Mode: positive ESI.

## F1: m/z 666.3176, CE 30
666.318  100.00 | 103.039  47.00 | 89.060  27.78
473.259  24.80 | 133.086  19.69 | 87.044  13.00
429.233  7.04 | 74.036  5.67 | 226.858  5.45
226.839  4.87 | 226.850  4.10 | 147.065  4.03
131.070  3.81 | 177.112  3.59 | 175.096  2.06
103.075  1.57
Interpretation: Likely formula C26H48O18 ([M+NH4]+, ion C26H52NO18+).
Possible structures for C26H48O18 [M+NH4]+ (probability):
  O=C(COCCOCCOCCOCCOCCOCCOCCOCCOCCO)OC1OC(C(=O)O)C(O)C(O)C1O (in silico) (0.09)
  O=C(O)COCCOCCOCCOCCOCCOCCOCCOCCOCCOC1OC(C(=O)O)C(O)C(O)C1O (in silico) (0.04)
  other (0.87)
Annotated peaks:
  m/z 666.318 C26H52NO18+ (precursor)
  m/z 473.259 C20H41O12+ (loss of C6H11NO6)
  m/z 429.233 C18H37O11+
  m/z 177.112 C8H17O4+
  m/z 175.096 C8H15O4+
  m/z 147.065 C6H11O4+
  m/z 133.086 C6H13O3+
  m/z 131.070 C6H11O3+
  m/z 103.039 C4H7O3+
  m/z 89.060 C4H9O2+
  m/z 87.044 C4H7O2+

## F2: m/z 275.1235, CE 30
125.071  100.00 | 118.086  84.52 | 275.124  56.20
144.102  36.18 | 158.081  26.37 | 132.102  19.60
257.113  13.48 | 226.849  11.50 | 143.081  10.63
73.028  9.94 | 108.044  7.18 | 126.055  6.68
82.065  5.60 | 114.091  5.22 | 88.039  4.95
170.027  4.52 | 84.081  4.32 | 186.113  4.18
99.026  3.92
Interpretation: Likely formula C11H18N2O6 ([M+H]+, ion C11H19N2O6+).
Annotated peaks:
  m/z 275.124 C11H19N2O6+ (precursor)
  m/z 257.113 C11H17N2O5+ (loss of H2O)
  m/z 186.113 C9H16NO3+ (loss of C2H3NO3)
  m/z 158.081 C7H12NO3+ (loss of C4H7NO3)
  m/z 144.102 C7H14NO2+ (loss of C4H5NO4)
  m/z 143.081 C6H11N2O2+ (loss of C5H8O4)
  m/z 132.102 C6H14NO2+ (loss of C5H5NO4)
  m/z 126.055 C6H8NO2+ (loss of C5H11NO4)
  m/z 125.071 C6H9N2O+ (loss of C5H10O5)
  m/z 118.086 C5H12NO2+ (loss of C6H7NO4)
  m/z 114.091 C6H12NO+ (loss of C5H7NO5)
  m/z 108.044 C6H6NO+ (loss of C5H13NO5)
  m/z 88.039 C3H6NO2+ (loss of C8H13NO4)
  m/z 84.081 C5H10N+ (loss of C6H9NO6)
  m/z 82.065 C5H8N+ (loss of C6H11NO6)
  m/z 73.028 C3H5O2+

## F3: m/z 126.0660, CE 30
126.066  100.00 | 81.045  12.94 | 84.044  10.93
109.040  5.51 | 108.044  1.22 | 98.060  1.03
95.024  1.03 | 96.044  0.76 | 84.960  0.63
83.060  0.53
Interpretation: Composition C5H8N3O+; not identified further. Class: Diazines.
Annotated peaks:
  m/z 126.066 C5H8N3O+ (precursor)
  m/z 109.040 C5H5N2O+ (loss of NH3)
  m/z 95.024 C4H3N2O+ (loss of CH5N)
  m/z 84.044 C4H6NO+ (loss of CH2N2)
  m/z 83.060 C4H7N2+ (loss of HNCO)
  m/z 81.045 C4H5N2+ (loss of CH3NO)

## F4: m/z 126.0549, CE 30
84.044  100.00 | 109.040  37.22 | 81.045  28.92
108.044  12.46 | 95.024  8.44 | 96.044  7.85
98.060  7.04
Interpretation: Composition C6H8NO2+; not identified further. Possibly formed in the source.
Annotated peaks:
  m/z 108.044 C6H6NO+ (loss of H2O)
  m/z 98.060 C5H8NO+ (loss of CO)
  m/z 96.044 C5H6NO+ (loss of CH2O)
  m/z 84.044 C4H6NO+ (loss of C2H2O)

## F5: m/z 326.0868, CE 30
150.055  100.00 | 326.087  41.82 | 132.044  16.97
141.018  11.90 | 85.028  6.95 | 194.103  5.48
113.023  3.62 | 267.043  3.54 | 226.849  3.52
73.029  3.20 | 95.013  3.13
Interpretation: Likely formula C14H15NO8 ([M+H]+, ion C14H16NO8+).
Annotated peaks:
  m/z 326.087 C14H16NO8+ (precursor)
  m/z 150.055 C8H8NO2+ (loss of C6H8O6)
  m/z 141.018 C6H5O4+ (loss of C8H11NO4)
  m/z 132.044 C8H6NO+ (loss of C6H10O7)
  m/z 85.028 C4H5O2+

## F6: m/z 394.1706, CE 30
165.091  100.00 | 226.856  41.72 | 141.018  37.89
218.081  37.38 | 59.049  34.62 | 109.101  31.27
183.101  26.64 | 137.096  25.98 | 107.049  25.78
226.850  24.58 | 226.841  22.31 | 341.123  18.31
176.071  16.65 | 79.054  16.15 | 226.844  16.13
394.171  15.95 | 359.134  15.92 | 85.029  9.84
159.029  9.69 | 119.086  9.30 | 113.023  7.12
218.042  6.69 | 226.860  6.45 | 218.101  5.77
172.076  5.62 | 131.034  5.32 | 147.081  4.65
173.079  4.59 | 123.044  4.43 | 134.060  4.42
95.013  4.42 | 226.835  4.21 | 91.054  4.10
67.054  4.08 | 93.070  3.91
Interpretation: Likely formula C16H24O10 ([M+NH4]+, ion C16H28NO10+).
Annotated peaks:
  m/z 394.171 C16H28NO10+ (precursor)
  m/z 359.134 C16H23O9+ (loss of H2O + NH3)
  m/z 341.123 C16H21O8+ (loss of 2 H2O + NH3)
  m/z 183.101 C10H15O3+
  m/z 176.071 C10H10NO2+
  m/z 172.076 C11H10NO+
  m/z 165.091 C10H13O2+
  m/z 159.029 C6H7O5+
  m/z 147.081 C10H11O+
  m/z 141.018 C6H5O4+
  m/z 137.096 C9H13O+
  m/z 131.034 C5H7O4+
  m/z 123.044 C7H7O2+
  m/z 119.086 C9H11+
  m/z 113.023 C5H5O3+
  m/z 109.101 C8H13+
  m/z 107.049 C7H7O+
  m/z 95.013 C5H3O2+
  m/z 91.054 C7H7+
  m/z 85.029 C4H5O2+
  m/z 79.054 C6H7+
  m/z 67.054 C5H7+
  m/z 59.049 C3H7O+

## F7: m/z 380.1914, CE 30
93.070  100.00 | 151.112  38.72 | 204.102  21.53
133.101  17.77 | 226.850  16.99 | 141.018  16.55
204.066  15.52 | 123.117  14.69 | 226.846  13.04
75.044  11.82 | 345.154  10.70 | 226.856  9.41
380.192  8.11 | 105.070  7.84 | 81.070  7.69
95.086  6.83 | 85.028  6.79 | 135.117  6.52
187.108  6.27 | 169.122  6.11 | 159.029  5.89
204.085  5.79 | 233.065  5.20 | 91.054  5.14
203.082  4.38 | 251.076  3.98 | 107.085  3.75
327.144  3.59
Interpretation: Composition C16H30NO9+; not identified further.
Annotated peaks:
  m/z 380.192 C16H30NO9+ (precursor)
  m/z 345.154 C16H25O8+ (loss of H2O + NH3)
  m/z 233.065 C9H13O7+ (loss of C7H17NO2)
  m/z 204.102 C12H14NO2+ (loss of C4H16O7)
  m/z 204.066 C11H10NO3+ (loss of C5H20O6)
  m/z 169.122 C10H17O2+
  m/z 159.029 C6H7O5+
  m/z 151.112 C10H15O+
  m/z 141.018 C6H5O4+
  m/z 135.117 C10H15+
  m/z 133.101 C10H13+
  m/z 123.117 C9H15+
  m/z 105.070 C8H9+
  m/z 95.086 C7H11+
  m/z 93.070 C7H9+
  m/z 91.054 C7H7+
  m/z 85.028 C4H5O2+
  m/z 81.070 C6H9+
  m/z 75.044 C3H7O2+

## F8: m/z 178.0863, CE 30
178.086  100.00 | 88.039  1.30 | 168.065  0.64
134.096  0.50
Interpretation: Likely formula C10H11NO2 ([M+H]+, ion C10H12NO2+).
Possible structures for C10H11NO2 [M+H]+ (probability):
  CC1NC(=O)OC1c1ccccc1 (0.14)
  other (0.86)
Annotated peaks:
  m/z 178.086 C10H12NO2+ (precursor)
  m/z 134.096 C9H12N+ (loss of CO2)
  m/z 88.039 C3H6NO2+ (loss of C7H6)
